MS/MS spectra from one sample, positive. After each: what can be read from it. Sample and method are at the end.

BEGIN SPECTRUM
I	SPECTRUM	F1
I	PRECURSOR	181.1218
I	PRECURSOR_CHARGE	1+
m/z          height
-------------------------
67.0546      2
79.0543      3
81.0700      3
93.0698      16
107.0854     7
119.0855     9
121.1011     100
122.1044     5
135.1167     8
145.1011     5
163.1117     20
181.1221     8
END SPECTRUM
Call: Composition C11H17O2+; not identified further. RT 5.1 min.
Peaks:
  93.0698 C7H9+ (loss of C4H8O2)
  107.0854 C8H11+ (loss of C3H6O2)
  119.0855 C9H11+ (loss of C2H6O2)
  121.1011 C9H13+ (loss of C2H4O2)
  135.1167 C10H15+ (loss of CH2O2)
  145.1011 C11H13+ (loss of 2 H2O)
  163.1117 C11H15O+ (loss of H2O)
  181.1221 C11H17O2+ precursor

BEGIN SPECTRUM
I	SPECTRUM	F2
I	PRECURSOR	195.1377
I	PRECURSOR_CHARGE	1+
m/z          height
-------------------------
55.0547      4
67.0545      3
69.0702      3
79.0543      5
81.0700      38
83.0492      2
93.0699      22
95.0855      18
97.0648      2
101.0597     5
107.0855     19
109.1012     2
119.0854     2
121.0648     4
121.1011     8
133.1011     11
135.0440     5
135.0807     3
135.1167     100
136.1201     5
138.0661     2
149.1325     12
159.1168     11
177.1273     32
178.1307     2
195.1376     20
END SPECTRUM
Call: Composition C12H19O2+; not identified further. RT 5.1 min.
Peaks:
  55.0547 C4H7+
  79.0543 C6H7+
  81.0700 C6H9+
  93.0699 C7H9+
  95.0855 C7H11+
  101.0597 C5H9O2+ (loss of C7H10)
  107.0855 C8H11+ (loss of C4H8O2)
  121.1011 C9H13+ (loss of C3H6O2)
  133.1011 C10H13+ (loss of C2H6O2)
  135.1167 C10H15+ (loss of C2H4O2)
  149.1325 C11H17+ (loss of CH2O2)
  159.1168 C12H15+ (loss of 2 H2O)
  177.1273 C12H17O+ (loss of H2O)
  195.1376 C12H19O2+ precursor

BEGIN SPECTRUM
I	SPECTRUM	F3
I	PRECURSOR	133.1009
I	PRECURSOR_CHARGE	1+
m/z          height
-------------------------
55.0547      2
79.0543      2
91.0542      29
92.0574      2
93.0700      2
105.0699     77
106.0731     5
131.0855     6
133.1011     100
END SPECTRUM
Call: Composition C10H13+; not identified further. RT 5.1 min.
Peaks:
  91.0542 C7H7+ (loss of C3H6)
  105.0699 C8H9+ (loss of C2H4)
  133.1011 C10H13+ precursor

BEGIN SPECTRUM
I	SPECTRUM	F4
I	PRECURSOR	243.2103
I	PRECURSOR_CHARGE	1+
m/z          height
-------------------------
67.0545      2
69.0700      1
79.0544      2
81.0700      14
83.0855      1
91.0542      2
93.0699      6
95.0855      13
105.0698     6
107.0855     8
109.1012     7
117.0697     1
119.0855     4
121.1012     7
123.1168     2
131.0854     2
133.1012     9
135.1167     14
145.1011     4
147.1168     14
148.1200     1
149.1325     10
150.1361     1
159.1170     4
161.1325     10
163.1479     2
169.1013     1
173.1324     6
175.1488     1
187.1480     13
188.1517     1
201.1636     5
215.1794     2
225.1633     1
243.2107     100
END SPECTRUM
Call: Composition C18H27+; not identified further. RT 5.1 min.
Peaks:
  67.0545 C5H7+
  69.0700 C5H9+
  79.0544 C6H7+
  81.0700 C6H9+
  83.0855 C6H11+
  91.0542 C7H7+
  93.0699 C7H9+
  95.0855 C7H11+
  105.0698 C8H9+
  107.0855 C8H11+
  109.1012 C8H13+
  117.0697 C9H9+
  119.0855 C9H11+
  121.1012 C9H13+
  123.1168 C9H15+
  131.0854 C10H11+
  133.1012 C10H13+
  135.1167 C10H15+
  145.1011 C11H13+ (loss of C7H14)
  147.1168 C11H15+ (loss of C7H12)
  149.1325 C11H17+ (loss of C7H10)
  159.1170 C12H15+ (loss of C6H12)
  161.1325 C12H17+ (loss of C6H10)
  163.1479 C12H19+ (loss of C6H8)
  173.1324 C13H17+ (loss of C5H10)
  175.1488 C13H19+ (loss of C5H8)
  187.1480 C14H19+ (loss of C4H8)
  201.1636 C15H21+ (loss of C3H6)
  215.1794 C16H23+ (loss of C2H4)
  243.2107 C18H27+ precursor

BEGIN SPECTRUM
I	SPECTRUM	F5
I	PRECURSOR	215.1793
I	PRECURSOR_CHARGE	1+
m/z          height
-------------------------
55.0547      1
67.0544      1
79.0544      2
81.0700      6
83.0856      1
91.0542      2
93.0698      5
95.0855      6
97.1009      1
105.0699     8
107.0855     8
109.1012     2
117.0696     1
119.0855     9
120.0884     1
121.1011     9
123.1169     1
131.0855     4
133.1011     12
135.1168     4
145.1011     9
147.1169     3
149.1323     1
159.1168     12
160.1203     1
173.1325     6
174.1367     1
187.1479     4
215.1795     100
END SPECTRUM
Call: Composition C16H23+; not identified further. RT 5.1 min.
Peaks:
  55.0547 C4H7+
  67.0544 C5H7+
  79.0544 C6H7+
  81.0700 C6H9+
  83.0856 C6H11+
  91.0542 C7H7+
  93.0698 C7H9+
  95.0855 C7H11+
  97.1009 C7H13+
  105.0699 C8H9+
  107.0855 C8H11+
  109.1012 C8H13+
  117.0696 C9H9+ (loss of C7H14)
  119.0855 C9H11+ (loss of C7H12)
  121.1011 C9H13+ (loss of C7H10)
  123.1169 C9H15+ (loss of C7H8)
  131.0855 C10H11+ (loss of C6H12)
  133.1011 C10H13+ (loss of C6H10)
  135.1168 C10H15+ (loss of C6H8)
  145.1011 C11H13+ (loss of C5H10)
  147.1169 C11H15+ (loss of C5H8)
  149.1323 C11H17+ (loss of C5H6)
  159.1168 C12H15+ (loss of C4H8)
  173.1325 C13H17+ (loss of C3H6)
  187.1479 C14H19+ (loss of C2H4)
  215.1795 C16H23+ precursor

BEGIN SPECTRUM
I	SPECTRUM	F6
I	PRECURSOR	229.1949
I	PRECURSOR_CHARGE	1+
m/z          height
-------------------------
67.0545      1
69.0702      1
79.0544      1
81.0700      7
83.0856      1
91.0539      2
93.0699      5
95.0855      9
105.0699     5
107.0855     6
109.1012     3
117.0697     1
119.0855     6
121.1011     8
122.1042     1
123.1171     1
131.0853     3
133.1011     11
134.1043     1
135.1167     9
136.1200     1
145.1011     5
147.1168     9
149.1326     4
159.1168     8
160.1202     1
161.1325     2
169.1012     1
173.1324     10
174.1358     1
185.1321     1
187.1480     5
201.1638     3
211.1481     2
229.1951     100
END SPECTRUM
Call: Composition C17H25+; not identified further. RT 5.1 min.
Peaks:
  67.0545 C5H7+
  69.0702 C5H9+
  79.0544 C6H7+
  81.0700 C6H9+
  83.0856 C6H11+
  91.0539 C7H7+
  93.0699 C7H9+
  95.0855 C7H11+
  105.0699 C8H9+
  107.0855 C8H11+
  109.1012 C8H13+
  117.0697 C9H9+
  119.0855 C9H11+
  121.1011 C9H13+
  123.1171 C9H15+
  131.0853 C10H11+ (loss of C7H14)
  133.1011 C10H13+ (loss of C7H12)
  135.1167 C10H15+ (loss of C7H10)
  145.1011 C11H13+ (loss of C6H12)
  147.1168 C11H15+ (loss of C6H10)
  149.1326 C11H17+ (loss of C6H8)
  159.1168 C12H15+ (loss of C5H10)
  161.1325 C12H17+ (loss of C5H8)
  173.1324 C13H17+ (loss of C4H8)
  185.1321 C14H17+ (loss of C3H8)
  187.1480 C14H19+ (loss of C3H6)
  201.1638 C15H21+ (loss of C2H4)
  229.1951 C17H25+ precursor

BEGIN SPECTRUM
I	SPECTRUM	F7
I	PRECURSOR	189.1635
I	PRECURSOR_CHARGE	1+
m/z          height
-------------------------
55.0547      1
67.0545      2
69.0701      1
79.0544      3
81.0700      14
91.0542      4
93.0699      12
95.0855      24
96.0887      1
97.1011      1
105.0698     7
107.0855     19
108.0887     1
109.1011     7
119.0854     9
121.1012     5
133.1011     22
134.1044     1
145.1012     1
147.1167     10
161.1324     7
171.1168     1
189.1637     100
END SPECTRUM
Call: Composition C14H21+; not identified further. RT 5.1 min.
Peaks:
  55.0547 C4H7+
  67.0545 C5H7+
  69.0701 C5H9+
  79.0544 C6H7+
  81.0700 C6H9+
  91.0542 C7H7+ (loss of C7H14)
  93.0699 C7H9+ (loss of C7H12)
  95.0855 C7H11+ (loss of C7H10)
  105.0698 C8H9+ (loss of C6H12)
  107.0855 C8H11+ (loss of C6H10)
  109.1011 C8H13+ (loss of C6H8)
  119.0854 C9H11+ (loss of C5H10)
  121.1012 C9H13+ (loss of C5H8)
  133.1011 C10H13+ (loss of C4H8)
  147.1167 C11H15+ (loss of C3H6)
  161.1324 C12H17+ (loss of C2H4)
  189.1637 C14H21+ precursor

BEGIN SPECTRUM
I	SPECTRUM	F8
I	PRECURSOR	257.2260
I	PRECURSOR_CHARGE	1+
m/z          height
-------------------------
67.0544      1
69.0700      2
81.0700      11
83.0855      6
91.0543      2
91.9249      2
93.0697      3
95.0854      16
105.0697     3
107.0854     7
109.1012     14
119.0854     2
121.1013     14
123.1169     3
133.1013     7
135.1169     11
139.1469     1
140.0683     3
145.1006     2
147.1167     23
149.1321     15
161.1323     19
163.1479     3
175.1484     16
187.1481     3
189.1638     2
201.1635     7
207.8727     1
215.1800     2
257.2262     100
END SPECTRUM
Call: Composition C19H29+; not identified further. Class: Steroids and steroid derivatives. RT 5.2 min.
Possible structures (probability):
  Androstane-3,17-diol, CC12CCC3C(CCC4CC(O)CCC43C)C1CCC2O as [M+H-2H2O]+: 0.10
  CC12CCCC1C1CC=C3CC(O)CCC3(C)C1CC2 as [M+H-H2O]+: 0.09
  CC12CCCC=C1CCC1C2CCC2(C)C(O)CCC12 as [M+H-H2O]+: 0.09
  something else: 0.72
Peaks:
  67.0544 C5H7+
  69.0700 C5H9+
  81.0700 C6H9+
  83.0855 C6H11+
  91.0543 C7H7+
  93.0697 C7H9+
  95.0854 C7H11+
  105.0697 C8H9+
  107.0854 C8H11+
  109.1012 C8H13+
  119.0854 C9H11+
  121.1013 C9H13+
  123.1169 C9H15+
  133.1013 C10H13+
  135.1169 C10H15+
  145.1006 C11H13+
  147.1167 C11H15+
  149.1321 C11H17+
  161.1323 C12H17+ (loss of C7H12)
  163.1479 C12H19+ (loss of C7H10)
  175.1484 C13H19+ (loss of C6H10)
  187.1481 C14H19+ (loss of C5H10)
  189.1638 C14H21+ (loss of C5H8)
  201.1635 C15H21+ (loss of C4H8)
  215.1800 C16H23+ (loss of C3H6)
  257.2262 C19H29+ precursor

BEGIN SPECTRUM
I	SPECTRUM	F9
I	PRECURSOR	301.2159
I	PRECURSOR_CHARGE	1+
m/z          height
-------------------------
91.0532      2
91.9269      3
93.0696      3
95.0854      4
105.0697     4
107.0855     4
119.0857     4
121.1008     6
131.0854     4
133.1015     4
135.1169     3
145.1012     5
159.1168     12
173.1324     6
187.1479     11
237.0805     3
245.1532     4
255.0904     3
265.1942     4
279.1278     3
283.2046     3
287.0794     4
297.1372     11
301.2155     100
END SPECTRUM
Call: Composition C20H29O2+; not identified further. RT 5.2 min.
Peaks:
  93.0696 C7H9+
  95.0854 C7H11+
  105.0697 C8H9+
  107.0855 C8H11+
  119.0857 C9H11+
  121.1008 C9H13+
  131.0854 C10H11+
  133.1015 C10H13+
  135.1169 C10H15+
  145.1012 C11H13+
  159.1168 C12H15+
  173.1324 C13H17+
  187.1479 C14H19+
  245.1532 C16H21O2+ (loss of C4H8)
  265.1942 C20H25+ (loss of 2 H2O)
  283.2046 C20H27O+ (loss of H2O)
  301.2155 C20H29O2+ precursor

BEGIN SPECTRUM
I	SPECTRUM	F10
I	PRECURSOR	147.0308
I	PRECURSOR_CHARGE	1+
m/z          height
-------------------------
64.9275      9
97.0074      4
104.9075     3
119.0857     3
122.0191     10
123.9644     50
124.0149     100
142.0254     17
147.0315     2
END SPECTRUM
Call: Unassigned. RT 5.2 min.

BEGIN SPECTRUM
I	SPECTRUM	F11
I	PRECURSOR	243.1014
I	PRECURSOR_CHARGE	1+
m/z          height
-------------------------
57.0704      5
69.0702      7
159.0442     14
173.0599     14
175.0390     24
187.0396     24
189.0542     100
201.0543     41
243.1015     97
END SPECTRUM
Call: Composition C15H15O3+; not identified further. Class: Coumarins and derivatives. RT 5.6 min.
Peaks:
  57.0704 C4H9+
  69.0702 C5H9+
  159.0442 C10H7O2+ (loss of C5H8O)
  173.0599 C11H9O2+ (loss of C4H6O)
  175.0390 C10H7O3+ (loss of C5H8)
  187.0396 C11H7O3+ (loss of C4H8)
  189.0542 C11H9O3+ (loss of C4H6)
  201.0543 C12H9O3+ (loss of C3H6)
  243.1015 C15H15O3+ precursor

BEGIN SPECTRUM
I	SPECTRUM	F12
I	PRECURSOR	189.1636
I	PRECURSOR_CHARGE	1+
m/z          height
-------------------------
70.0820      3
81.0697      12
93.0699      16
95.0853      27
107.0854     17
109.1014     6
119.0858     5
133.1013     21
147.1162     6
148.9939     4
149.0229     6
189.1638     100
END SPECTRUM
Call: Composition C14H21+; not identified further. RT 5.7 min.
Peaks:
  81.0697 C6H9+
  93.0699 C7H9+ (loss of C7H12)
  95.0853 C7H11+ (loss of C7H10)
  107.0854 C8H11+ (loss of C6H10)
  109.1014 C8H13+ (loss of C6H8)
  119.0858 C9H11+ (loss of C5H10)
  133.1013 C10H13+ (loss of C4H8)
  147.1162 C11H15+ (loss of C3H6)
  189.1638 C14H21+ precursor

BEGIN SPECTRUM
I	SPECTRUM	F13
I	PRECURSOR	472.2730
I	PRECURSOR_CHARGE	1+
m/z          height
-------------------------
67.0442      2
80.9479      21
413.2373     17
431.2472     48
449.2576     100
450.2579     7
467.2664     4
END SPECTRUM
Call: No confident match or formula. RT 5.7 min.

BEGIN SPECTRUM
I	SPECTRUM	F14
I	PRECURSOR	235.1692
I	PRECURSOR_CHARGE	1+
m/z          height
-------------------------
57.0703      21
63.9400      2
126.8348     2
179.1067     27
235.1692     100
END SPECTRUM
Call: C15H23O2+; most likely C15H22O2 as [M+H]+. No structure assigned. RT 6.3 min.
Possible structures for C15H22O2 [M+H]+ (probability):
  3,5-Ditert-butyl-4-hydroxybenzaldehyde, CC(C)(C)c1cc(C=O)cc(C(C)(C)C)c1O: 0.41
  3,5-Di-tert-butylsalicylaldehyde, CC(C)(C)c1cc(C=O)c(O)c(C(C)(C)C)c1: 0.07
  1-(4-butoxyphenyl)pentan-1-one, CCCCOc1ccc(C(=O)CCCC)cc1: 0.06
  something else: 0.46
Peaks:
  57.0703 C4H9+
  179.1067 C11H15O2+ (loss of C4H8)
  235.1692 C15H23O2+ precursor

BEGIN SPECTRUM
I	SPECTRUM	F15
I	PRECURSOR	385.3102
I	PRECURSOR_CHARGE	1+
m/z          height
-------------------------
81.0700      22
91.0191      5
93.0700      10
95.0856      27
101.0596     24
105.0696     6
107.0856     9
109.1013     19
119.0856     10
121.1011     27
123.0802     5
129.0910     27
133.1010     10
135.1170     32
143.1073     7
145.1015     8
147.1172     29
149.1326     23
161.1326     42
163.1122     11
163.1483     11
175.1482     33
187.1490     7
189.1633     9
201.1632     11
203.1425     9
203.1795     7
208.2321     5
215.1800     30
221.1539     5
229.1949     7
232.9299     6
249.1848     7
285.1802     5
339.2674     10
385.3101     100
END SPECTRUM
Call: Composition C26H41O2+; not identified further. Class: Steroids and steroid derivatives. RT 6.3 min.
Peaks:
  81.0700 C6H9+
  93.0700 C7H9+
  95.0856 C7H11+
  101.0596 C5H9O2+
  105.0696 C8H9+
  107.0856 C8H11+
  109.1013 C8H13+
  119.0856 C9H11+
  121.1011 C9H13+
  123.0802 C8H11O+
  129.0910 C7H13O2+
  133.1010 C10H13+
  135.1170 C10H15+
  143.1073 C8H15O2+
  145.1015 C11H13+
  147.1172 C11H15+
  149.1326 C11H17+
  161.1326 C12H17+
  163.1122 C11H15O+
  163.1483 C12H19+
  175.1482 C13H19+
  187.1490 C14H19+
  189.1633 C14H21+
  201.1632 C15H21+
  203.1425 C14H19O+
  203.1795 C15H23+
  215.1800 C16H23+
  221.1539 C14H21O2+
  229.1949 C17H25+
  249.1848 C16H25O2+
  339.2674 C24H35O+ (loss of C2H6O)
  385.3101 C26H41O2+ precursor

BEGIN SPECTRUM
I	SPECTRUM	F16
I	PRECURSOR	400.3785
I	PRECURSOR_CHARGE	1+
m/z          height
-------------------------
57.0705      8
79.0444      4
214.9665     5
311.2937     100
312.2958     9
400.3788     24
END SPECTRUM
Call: Composition C24H50NO3+; not identified further. RT 7.5 min.
Possible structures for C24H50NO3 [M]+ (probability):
  2-hydroxyethyl-dimethyl-(2-octadecanoyloxyethyl)azanium, CCCCCCCCCCCCCCCCCC(=O)OCC[N+](C)(C)CCO: 0.42
  something else: 0.58
Peaks:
  57.0705 C4H9+
  311.2937 C20H39O2+ (loss of C4H11NO)
  400.3788 C24H50NO3+ precursor

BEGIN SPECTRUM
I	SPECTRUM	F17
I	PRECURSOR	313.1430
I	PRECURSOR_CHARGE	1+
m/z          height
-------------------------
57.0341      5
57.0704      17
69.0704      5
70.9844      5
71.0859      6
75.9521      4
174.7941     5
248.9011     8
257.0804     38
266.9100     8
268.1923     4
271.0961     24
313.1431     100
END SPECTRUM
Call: Composition C19H21O4+; not identified further. RT 7.8 min.
Peaks:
  57.0341 C3H5O+
  57.0704 C4H9+
  69.0704 C5H9+
  71.0859 C5H11+
  257.0804 C15H13O4+ (loss of C4H8)
  271.0961 C16H15O4+ (loss of C3H6)
  313.1431 C19H21O4+ precursor

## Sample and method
Instrument: Q Exactive
Study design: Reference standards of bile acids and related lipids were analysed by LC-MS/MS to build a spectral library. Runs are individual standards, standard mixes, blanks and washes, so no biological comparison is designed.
Sample metadata: method: C18 reverse phase, positive ESI, Q Exactive; run type: standard
Data set: ONR Primary Bile acids
